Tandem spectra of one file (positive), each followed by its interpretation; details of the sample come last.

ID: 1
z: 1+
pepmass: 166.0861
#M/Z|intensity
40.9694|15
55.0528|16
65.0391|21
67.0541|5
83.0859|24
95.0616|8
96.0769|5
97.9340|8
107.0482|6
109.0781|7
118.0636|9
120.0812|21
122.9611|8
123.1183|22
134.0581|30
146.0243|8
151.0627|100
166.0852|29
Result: Ion C9H12NO2+, likely [M+H]+ of C9H11NO2; structure open.
Candidates for C9H11NO2 [M+H]+, with the chance of each: 4-(Dimethylamino)benzoic acid, CN(C)c1ccc(C(=O)O)cc1 (0.39); not listed (0.61)
Peak assignments: 65.0391 = C5H5+ (loss of C4H7NO2); 67.0541 = C5H7+ (loss of C4H5NO2); 83.0859 = C6H11+ (loss of C3HNO2); 107.0482 = C7H7O+ (loss of C2H5NO); 120.0812 = C8H10N+ (loss of CH2O2); 151.0627 = C8H9NO2+•; 166.0852 = precursor

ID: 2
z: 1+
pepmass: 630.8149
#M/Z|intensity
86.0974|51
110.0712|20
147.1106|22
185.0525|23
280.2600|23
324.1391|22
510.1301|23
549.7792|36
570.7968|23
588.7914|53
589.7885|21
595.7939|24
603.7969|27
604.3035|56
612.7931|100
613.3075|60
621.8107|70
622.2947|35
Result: Not annotated.

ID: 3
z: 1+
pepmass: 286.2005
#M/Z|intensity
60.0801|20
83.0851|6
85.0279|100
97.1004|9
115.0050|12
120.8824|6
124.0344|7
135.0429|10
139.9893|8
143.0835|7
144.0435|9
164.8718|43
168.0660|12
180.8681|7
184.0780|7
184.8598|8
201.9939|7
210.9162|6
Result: Composition C15H28NO4+; not identified further. Class: Fatty Acyls.
Peak assignments: 60.0801 = C3H10N+; 83.0851 = C6H11+; 85.0279 = C4H5O2+; 97.1004 = C7H13+ (loss of C8H15NO4); 135.0429 = C8H7O2+ (loss of C7H21NO2)

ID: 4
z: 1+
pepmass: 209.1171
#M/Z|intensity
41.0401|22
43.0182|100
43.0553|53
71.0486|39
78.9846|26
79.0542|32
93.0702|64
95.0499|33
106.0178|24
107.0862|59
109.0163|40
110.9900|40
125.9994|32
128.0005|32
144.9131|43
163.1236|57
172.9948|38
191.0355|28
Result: Composition C12H17O3+; not identified further.
Peak assignments: 43.0182 = C2H3O+ (loss of C10H14O2); 43.0553 = C3H7+ (loss of C9H10O3); 71.0486 = C4H7O+ (loss of C8H10O2); 79.0542 = C6H7+ (loss of C6H10O3); 93.0702 = C7H9+ (loss of C5H8O3); 95.0499 = C6H7O+ (loss of C6H10O2); 107.0862 = C8H11+ (loss of C4H6O3)

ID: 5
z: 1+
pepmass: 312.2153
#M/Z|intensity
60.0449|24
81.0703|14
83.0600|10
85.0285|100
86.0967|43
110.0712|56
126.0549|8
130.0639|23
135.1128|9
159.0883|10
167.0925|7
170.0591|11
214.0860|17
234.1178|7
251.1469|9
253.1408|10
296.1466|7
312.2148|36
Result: Level 3: CAR 10:2 | C17H29NO4 | [M+H]+. The chain is known only by its carbons and double bonds.
Peak assignments: 60.0449 = C2H6NO+; 81.0703 = C6H9+; 85.0285 = C4H5O2+; 86.0967 = C5H12N+; 126.0549 = C6H8NO2+ (loss of C11H22O2); 130.0639 = C9H8N+ (loss of C8H22O4); 312.2148 = precursor

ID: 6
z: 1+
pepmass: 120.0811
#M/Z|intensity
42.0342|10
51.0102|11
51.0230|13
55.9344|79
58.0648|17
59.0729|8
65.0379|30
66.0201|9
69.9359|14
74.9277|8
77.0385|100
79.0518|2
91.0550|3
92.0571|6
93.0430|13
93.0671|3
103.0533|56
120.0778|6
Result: Composition C8H10N+; not identified further.
Peak assignments: 42.0342 = C2H4N+ (loss of C6H6); 51.0102 = C3HN+•; 51.0230 = C4H3+ (loss of C4H7N); 65.0379 = C5H5+ (loss of C3H5N); 77.0385 = C6H5+ (loss of C2H5N); 103.0533 = C8H7+ (loss of NH3)

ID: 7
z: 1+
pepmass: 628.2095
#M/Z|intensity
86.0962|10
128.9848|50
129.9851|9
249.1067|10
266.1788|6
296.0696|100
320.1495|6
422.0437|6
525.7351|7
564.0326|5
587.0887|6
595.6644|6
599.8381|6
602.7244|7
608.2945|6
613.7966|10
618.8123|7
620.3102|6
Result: No confident match or formula.

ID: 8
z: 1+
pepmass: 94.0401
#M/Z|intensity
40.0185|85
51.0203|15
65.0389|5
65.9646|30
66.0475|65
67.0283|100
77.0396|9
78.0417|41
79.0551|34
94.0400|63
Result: Ion C4H4N3+, likely [M+H]+ of C4H3N3; structure open.
Peak assignments: 40.0185 = C2H2N+ (loss of C2H2N2); 67.0283 = C3H3N2+ (loss of HCN); 94.0400 = precursor

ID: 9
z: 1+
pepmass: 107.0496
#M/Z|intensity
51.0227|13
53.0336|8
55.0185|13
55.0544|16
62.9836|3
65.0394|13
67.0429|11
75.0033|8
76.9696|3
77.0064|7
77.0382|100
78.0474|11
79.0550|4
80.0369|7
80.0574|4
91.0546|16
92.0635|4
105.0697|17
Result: Composition C7H7O+; not identified further.
Peak assignments: 51.0227 = C4H3+ (loss of C3H4O); 55.0185 = C3H3O+ (loss of C4H4); 65.0394 = C5H5+ (loss of C2H2O); 77.0382 = C6H5+ (loss of CH2O); 78.0474 = C6H6+•

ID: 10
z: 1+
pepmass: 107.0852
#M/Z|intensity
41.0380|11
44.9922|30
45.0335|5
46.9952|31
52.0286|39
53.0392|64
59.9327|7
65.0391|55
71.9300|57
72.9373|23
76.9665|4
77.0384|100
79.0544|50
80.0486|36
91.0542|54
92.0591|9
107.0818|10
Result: Composition C8H11+; not identified further.
Peak assignments: 41.0380 = C3H5+ (loss of C5H6); 53.0392 = C4H5+ (loss of C4H6); 65.0391 = C5H5+ (loss of C3H6); 77.0384 = C6H5+ (loss of C2H6); 79.0544 = C6H7+ (loss of C2H4); 91.0542 = C7H7+ (loss of CH4)

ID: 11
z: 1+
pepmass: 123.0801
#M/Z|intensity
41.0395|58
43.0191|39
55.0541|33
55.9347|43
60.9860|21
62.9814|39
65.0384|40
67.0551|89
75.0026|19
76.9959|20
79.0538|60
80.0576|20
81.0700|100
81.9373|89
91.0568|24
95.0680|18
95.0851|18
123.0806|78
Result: Composition C8H11O+; not identified further.
Peak assignments: 41.0395 = C3H5+ (loss of C5H6O); 55.0541 = C4H7+ (loss of C4H4O); 65.0384 = C5H5+ (loss of C3H6O); 67.0551 = C5H7+ (loss of C3H4O); 79.0538 = C6H7+ (loss of C2H4O); 81.0700 = C6H9+ (loss of C2H2O); 95.0851 = C7H11+ (loss of CO); 123.0806 = precursor

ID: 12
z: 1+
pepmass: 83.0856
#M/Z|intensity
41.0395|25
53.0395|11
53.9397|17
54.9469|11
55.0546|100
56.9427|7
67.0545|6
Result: Composition C6H11+; not identified further.
Peak assignments: 41.0395 = C3H5+ (loss of C3H6); 53.0395 = C4H5+ (loss of C2H6); 55.0546 = C4H7+ (loss of C2H4); 67.0545 = C5H7+ (loss of CH4)

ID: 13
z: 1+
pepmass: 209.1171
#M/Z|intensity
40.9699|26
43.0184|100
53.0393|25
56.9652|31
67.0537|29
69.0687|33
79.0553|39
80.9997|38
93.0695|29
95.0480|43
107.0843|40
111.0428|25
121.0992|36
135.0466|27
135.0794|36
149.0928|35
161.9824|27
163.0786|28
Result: Composition C12H17O3+; not identified further.
Peak assignments: 43.0184 = C2H3O+ (loss of C10H14O2); 53.0393 = C4H5+ (loss of C8H12O3); 67.0537 = C5H7+ (loss of C7H10O3); 69.0687 = C5H9+ (loss of C7H8O3); 79.0553 = C6H7+ (loss of C6H10O3); 93.0695 = C7H9+ (loss of C5H8O3); 95.0480 = C6H7O+ (loss of C6H10O2); 107.0843 = C8H11+ (loss of C4H6O3); 111.0428 = C6H7O2+ (loss of C6H10O); 135.0794 = C9H11O+ (loss of C3H6O2)

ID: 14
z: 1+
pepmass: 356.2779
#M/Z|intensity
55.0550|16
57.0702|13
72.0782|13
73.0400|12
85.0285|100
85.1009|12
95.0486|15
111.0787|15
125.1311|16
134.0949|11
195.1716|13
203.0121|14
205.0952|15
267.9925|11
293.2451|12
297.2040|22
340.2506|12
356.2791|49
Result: [M+H]+ of CAR 13:1, C20H37NO4 (rule-based lipid annotation).
Peak assignments: 55.0550 = C4H7+; 57.0702 = C4H9+; 85.0285 = C4H5O2+; 85.1009 = C6H13+; 95.0486 = C6H7O+; 293.2451 = C19H33O2+ (loss of CH5NO2); 297.2040 = C17H29O4+ (loss of C3H9N); 356.2791 = precursor

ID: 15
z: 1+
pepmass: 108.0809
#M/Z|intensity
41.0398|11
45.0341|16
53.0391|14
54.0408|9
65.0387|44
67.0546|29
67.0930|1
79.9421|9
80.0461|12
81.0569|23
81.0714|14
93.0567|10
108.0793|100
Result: Composition C7H10N+; not identified further.
Peak assignments: 53.0391 = C4H5+ (loss of C3H5N); 65.0387 = C5H5+ (loss of C2H5N); 67.0546 = C5H7+ (loss of C2H3N); 93.0567 = C6H7N+•

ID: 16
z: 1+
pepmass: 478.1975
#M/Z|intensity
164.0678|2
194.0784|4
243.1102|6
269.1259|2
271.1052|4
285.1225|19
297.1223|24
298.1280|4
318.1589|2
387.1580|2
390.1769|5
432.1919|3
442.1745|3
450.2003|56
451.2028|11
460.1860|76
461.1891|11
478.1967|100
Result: Composition C26H28N3O6+; not identified further. Class: Tetrapyrroles and derivatives.
Candidates for C26H27N3O6 [M+H]+, with the chance of each: C=CC1=C(C)C(=O)N=C1C=c1[nH]c(=Cc2[nH]c(C=O)c(C)c2CCC(=O)O)c(CCC(=O)O)c1C (in silico) (0.06); C=CC1=C(C)C(C=c2[nH]c(=Cc3[nH]c(C=O)c(C)c3CCC(=O)O)c(CCC(=O)O)c2C)=NC1=O (in silico) (0.06); not listed (0.88)
Peak assignments: 285.1225 = C16H17N2O3+ (loss of C10H11NO3); 297.1223 = C17H17N2O3+ (loss of C9H11NO3); 450.2003 = C25H28N3O5+ (loss of CO); 460.1860 = C26H26N3O5+ (loss of H2O); 478.1967 = precursor

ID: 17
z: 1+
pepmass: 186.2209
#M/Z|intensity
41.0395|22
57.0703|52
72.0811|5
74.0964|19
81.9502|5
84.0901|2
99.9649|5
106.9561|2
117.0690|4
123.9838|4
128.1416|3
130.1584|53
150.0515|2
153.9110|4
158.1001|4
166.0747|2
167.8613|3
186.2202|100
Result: Composition C12H28N+; not identified further. Class: Organonitrogen compounds.
Peak assignments: 41.0395 = C3H5+ (loss of C9H23N); 57.0703 = C4H9+ (loss of C8H19N); 72.0811 = C4H10N+ (loss of C8H18); 74.0964 = C4H12N+ (loss of C8H16); 130.1584 = C8H20N+ (loss of C4H8); 186.2202 = precursor

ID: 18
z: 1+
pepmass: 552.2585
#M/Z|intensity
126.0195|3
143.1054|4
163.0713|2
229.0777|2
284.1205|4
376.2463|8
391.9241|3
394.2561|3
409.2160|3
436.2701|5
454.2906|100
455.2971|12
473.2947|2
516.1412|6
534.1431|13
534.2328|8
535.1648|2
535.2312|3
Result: Unassigned.

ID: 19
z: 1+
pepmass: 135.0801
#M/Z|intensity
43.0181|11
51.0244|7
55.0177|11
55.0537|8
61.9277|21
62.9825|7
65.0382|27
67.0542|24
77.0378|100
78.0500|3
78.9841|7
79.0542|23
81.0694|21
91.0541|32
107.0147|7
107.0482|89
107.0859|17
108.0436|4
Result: Composition C9H11O+; not identified further.
Candidates for C9H10O [M+H]+, with the chance of each: anol, CC=Cc1ccc(O)cc1 (0.30); not listed (0.70)
Peak assignments: 43.0181 = C2H3O+ (loss of C7H8); 55.0177 = C3H3O+ (loss of C6H8); 55.0537 = C4H7+ (loss of C5H4O); 65.0382 = C5H5+ (loss of C4H6O); 67.0542 = C5H7+ (loss of C4H4O); 77.0378 = C6H5+ (loss of C3H6O); 79.0542 = C6H7+ (loss of C3H4O); 81.0694 = C6H9+ (loss of C3H2O); 91.0541 = C7H7+ (loss of C2H4O); 107.0482 = C7H7O+ (loss of C2H4); 107.0859 = C8H11+ (loss of CO)

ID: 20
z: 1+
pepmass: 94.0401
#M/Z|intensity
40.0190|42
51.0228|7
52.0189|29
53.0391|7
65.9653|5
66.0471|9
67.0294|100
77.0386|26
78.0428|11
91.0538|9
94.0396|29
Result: Ion C4H4N3+, likely [M+H]+ of C4H3N3; structure open.
Candidates for C4H3N3 [M+H]+, with the chance of each: 2-(aminomethylidene)propanedinitrile, N#CC(C#N)=CN (0.08); 1H-imidazole-5-carbonitrile, N#Cc1cnc[nH]1 (0.06); not listed (0.86)
Peak assignments: 40.0190 = C2H2N+ (loss of C2H2N2); 52.0189 = C3H2N+ (loss of CH2N2); 67.0294 = C3H3N2+ (loss of HCN); 94.0396 = precursor

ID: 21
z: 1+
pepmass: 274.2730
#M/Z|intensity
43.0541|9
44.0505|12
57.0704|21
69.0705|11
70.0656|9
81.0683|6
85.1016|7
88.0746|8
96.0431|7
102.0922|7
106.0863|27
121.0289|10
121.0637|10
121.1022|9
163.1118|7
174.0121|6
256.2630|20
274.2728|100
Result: Composition C16H36NO2+; not identified further.
Peak assignments: 43.0541 = C3H7+; 57.0704 = C4H9+; 69.0705 = C5H9+; 85.1016 = C6H13+ (loss of C10H23NO2); 121.1022 = C9H13+ (loss of C7H23NO2); 256.2630 = C16H34NO+ (loss of H2O); 274.2728 = precursor

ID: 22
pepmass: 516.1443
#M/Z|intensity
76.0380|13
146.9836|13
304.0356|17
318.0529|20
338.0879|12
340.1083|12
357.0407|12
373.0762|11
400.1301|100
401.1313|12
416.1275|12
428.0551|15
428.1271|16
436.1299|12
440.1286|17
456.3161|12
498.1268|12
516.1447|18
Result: No confident match or formula.

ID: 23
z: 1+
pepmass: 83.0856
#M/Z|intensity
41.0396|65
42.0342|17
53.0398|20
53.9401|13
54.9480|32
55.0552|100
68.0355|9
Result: Composition C6H11+; not identified further.
Peak assignments: 41.0396 = C3H5+ (loss of C3H6); 55.0552 = C4H7+ (loss of C2H4)

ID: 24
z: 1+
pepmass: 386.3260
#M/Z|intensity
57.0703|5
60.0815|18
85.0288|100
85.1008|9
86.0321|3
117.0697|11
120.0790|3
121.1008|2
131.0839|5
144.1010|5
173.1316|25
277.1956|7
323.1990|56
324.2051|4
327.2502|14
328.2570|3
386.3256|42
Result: acylcarnitine; CAR 15:0; C22H43NO4; [M+H]+.
Peak assignments: 57.0703 = C4H9+; 60.0815 = C3H10N+; 85.0288 = C4H5O2+; 85.1008 = C6H13+; 117.0697 = C9H9+; 144.1010 = C7H14NO2+; 173.1316 = C13H17+; 327.2502 = C19H35O4+ (loss of C3H9N); 386.3256 = precursor

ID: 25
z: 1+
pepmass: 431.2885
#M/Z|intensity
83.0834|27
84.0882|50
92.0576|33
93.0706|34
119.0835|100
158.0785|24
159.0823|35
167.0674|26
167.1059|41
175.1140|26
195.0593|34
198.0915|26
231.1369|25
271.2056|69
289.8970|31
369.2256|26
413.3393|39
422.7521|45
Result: No confident match or formula.

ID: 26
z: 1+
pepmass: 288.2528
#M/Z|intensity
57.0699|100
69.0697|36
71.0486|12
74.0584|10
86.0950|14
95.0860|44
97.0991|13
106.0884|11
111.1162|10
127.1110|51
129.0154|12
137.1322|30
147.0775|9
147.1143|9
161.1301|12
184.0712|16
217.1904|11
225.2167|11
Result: Composition C16H34NO3+; not identified further.
Peak assignments: 57.0699 = C4H9+; 69.0697 = C5H9+; 71.0486 = C4H7O+; 95.0860 = C7H11+ (loss of C9H23NO3); 111.1162 = C8H15+ (loss of C8H19NO3); 127.1110 = C8H15O+ (loss of C8H19NO2); 137.1322 = C10H17+ (loss of C6H17NO3)

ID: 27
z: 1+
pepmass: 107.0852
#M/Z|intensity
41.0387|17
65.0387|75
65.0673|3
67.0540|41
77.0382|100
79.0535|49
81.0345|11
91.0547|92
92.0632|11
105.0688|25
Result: Composition C8H11+; not identified further.
Peak assignments: 41.0387 = C3H5+ (loss of C5H6); 65.0387 = C5H5+ (loss of C3H6); 67.0540 = C5H7+ (loss of C3H4); 77.0382 = C6H5+ (loss of C2H6); 79.0535 = C6H7+ (loss of C2H4); 91.0547 = C7H7+ (loss of CH4)

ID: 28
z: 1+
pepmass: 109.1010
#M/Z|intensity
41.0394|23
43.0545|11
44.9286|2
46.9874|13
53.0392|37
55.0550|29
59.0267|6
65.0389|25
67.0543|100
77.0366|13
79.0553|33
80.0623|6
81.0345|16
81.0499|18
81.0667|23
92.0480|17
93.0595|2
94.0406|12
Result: Composition C8H13+; not identified further.
Peak assignments: 41.0394 = C3H5+ (loss of C5H8); 43.0545 = C3H7+ (loss of C5H6); 53.0392 = C4H5+ (loss of C4H8); 55.0550 = C4H7+ (loss of C4H6); 65.0389 = C5H5+ (loss of C3H8); 67.0543 = C5H7+ (loss of C3H6); 79.0553 = C6H7+ (loss of C2H6)

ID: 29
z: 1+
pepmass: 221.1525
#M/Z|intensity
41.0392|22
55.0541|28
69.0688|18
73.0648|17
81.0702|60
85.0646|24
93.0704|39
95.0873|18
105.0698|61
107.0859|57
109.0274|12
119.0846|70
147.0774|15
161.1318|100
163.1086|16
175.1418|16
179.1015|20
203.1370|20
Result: Composition C14H21O2+; not identified further.
Peak assignments: 41.0392 = C3H5+ (loss of C11H16O2); 55.0541 = C4H7+ (loss of C10H14O2); 69.0688 = C5H9+ (loss of C9H12O2); 73.0648 = C4H9O+ (loss of C10H12O); 81.0702 = C6H9+ (loss of C8H12O2); 85.0646 = C5H9O+ (loss of C9H12O); 93.0704 = C7H9+ (loss of C7H12O2); 105.0698 = C8H9+ (loss of C6H12O2); 107.0859 = C8H11+ (loss of C6H10O2); 109.0274 = C6H5O2+ (loss of C8H16); 119.0846 = C9H11+ (loss of C5H10O2); 161.1318 = C12H17+ (loss of C2H4O2)

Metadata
Organism: Homo sapiens
Mass spectrometer: 6545 Q-TOF LC/MS
Project: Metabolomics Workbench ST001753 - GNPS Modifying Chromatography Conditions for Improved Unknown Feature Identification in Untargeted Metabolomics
Keywords: GNPS
Repository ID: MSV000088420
